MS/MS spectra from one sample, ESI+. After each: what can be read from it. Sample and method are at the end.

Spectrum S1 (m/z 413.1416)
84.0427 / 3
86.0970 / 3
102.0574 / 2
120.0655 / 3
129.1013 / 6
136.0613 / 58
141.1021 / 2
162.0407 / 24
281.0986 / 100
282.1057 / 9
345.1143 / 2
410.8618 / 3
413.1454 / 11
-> C15H20N6O8, [M+H]+: N6-Threonylcarbamoyladenosine or an isomer (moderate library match). CC(O)C(NC(=O)Nc1ncnc2c1ncn2C1OC(CO)C(O)C1O)C(=O)O. Retention time: 110 s.
Peak assignments: 281.0986 C10H13N6O4+; 162.0407 C6H4N5O+; 136.0613 C5H6N5+; 120.0655 C4H10NO3+

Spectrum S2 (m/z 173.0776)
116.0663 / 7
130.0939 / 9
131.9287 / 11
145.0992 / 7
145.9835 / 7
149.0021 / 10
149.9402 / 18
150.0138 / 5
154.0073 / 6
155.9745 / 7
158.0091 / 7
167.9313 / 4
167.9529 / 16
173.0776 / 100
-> Not annotated. Retention time: 161 s.

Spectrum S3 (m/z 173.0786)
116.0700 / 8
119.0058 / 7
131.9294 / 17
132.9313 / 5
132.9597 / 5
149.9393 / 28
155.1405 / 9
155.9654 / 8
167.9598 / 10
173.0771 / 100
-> No confident match or formula. Retention time: 164 s.

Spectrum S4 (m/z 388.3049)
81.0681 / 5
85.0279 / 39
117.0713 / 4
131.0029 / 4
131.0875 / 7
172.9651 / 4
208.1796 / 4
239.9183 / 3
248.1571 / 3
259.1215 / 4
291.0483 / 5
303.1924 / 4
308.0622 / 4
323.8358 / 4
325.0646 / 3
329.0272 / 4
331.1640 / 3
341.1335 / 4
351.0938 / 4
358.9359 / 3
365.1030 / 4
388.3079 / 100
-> No confident match or formula. Retention time: 194 s.

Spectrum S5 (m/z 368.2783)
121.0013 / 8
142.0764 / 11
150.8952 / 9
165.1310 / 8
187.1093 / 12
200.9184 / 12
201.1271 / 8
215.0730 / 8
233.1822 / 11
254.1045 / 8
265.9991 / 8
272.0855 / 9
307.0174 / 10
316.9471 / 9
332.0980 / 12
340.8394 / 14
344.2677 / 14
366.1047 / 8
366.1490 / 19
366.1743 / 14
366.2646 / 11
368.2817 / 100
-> No confident match or formula. Retention time: 194 s.

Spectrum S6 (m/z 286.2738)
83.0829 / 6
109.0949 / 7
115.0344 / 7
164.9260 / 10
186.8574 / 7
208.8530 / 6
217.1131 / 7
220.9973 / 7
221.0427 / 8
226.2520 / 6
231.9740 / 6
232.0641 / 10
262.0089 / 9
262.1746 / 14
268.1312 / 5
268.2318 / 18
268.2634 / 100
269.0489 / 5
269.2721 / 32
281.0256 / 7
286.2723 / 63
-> Ion formula C17H36NO2+; adduct and structure open. Estimated probability 0.99. Retention time: 202 s.
Peak assignments: 286.2723 precursor; 268.2634 C17H34NO+; 226.2520 C15H32N+

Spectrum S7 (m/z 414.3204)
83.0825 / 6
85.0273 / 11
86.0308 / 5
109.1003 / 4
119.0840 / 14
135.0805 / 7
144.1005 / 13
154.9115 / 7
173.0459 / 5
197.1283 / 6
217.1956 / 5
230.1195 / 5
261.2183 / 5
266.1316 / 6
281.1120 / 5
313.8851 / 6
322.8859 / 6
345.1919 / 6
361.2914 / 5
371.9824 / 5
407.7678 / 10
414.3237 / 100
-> Fragments are those of a acylcarnitine. Mass fits CAR 16:1;O, C23H43NO5, as [M+H]+. Retention time: 205 s.
Peak assignments: 414.3237 precursor; 144.1005 C7H14NO2+; 135.0805 C9H11O+; 109.1003 C8H13+; 85.0273 C4H5O2+

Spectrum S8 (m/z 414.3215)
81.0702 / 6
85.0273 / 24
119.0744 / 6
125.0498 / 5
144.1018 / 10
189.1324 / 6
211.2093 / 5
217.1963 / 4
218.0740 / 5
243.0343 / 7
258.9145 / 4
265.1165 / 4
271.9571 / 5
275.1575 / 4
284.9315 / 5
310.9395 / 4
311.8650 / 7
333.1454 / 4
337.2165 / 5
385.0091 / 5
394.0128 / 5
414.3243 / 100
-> Fragments are those of a acylcarnitine. Mass fits CAR 16:1;O, C23H43NO5, as [M+H]+. Retention time: 208 s.
Peak assignments: 414.3243 precursor; 144.1018 C7H14NO2+; 85.0273 C4H5O2+; 81.0702 C6H9+

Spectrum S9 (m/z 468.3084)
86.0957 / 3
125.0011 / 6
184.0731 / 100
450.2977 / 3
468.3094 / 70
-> Ion formula C22H47NO7P+; adduct and structure open. Estimated probability 1.00. Retention time: 209 s.
Peak assignments: 468.3094 precursor; 184.0731 C5H15NO4P+

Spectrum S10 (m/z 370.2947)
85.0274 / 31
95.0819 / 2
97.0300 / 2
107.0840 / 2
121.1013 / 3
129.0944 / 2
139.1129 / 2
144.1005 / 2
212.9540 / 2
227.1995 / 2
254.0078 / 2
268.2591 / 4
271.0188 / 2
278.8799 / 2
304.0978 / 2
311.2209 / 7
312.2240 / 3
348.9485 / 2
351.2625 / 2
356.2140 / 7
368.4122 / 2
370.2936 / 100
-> [M+H]+ of CAR 14:1, C21H39NO4 (rule-based lipid annotation). Retention time: 212 s.
Peak assignments: 370.2936 precursor; 311.2209 C18H31O4+; 227.1995 C14H27O2+; 144.1005 C7H14NO2+; 121.1013 C9H13+; 85.0274 C4H5O2+

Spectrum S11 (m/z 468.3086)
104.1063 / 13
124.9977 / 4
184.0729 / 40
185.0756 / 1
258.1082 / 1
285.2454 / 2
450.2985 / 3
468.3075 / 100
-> Lipid: LPC 14:0 (C22H46NO7P, [M+H]+). Retention time: 216 s.
Peak assignments: 468.3075 precursor; 450.2985 C22H45NO6P+; 184.0729 C5H15NO4P+; 104.1063 C5H14NO+

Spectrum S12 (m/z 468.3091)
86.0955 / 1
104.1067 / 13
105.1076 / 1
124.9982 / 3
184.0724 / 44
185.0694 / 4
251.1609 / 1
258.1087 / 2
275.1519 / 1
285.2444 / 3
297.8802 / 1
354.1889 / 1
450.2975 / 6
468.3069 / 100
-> lysophosphatidylcholine; LPC 14:0; C22H46NO7P; [M+H]+. Retention time: 217 s.
Peak assignments: 468.3069 precursor; 450.2975 C22H45NO6P+; 184.0724 C5H15NO4P+; 104.1067 C5H14NO+

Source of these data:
Organism or sample type: Mus musculus
Mass spectrometer: maXis
Health: autism spectrum disorder model
Project: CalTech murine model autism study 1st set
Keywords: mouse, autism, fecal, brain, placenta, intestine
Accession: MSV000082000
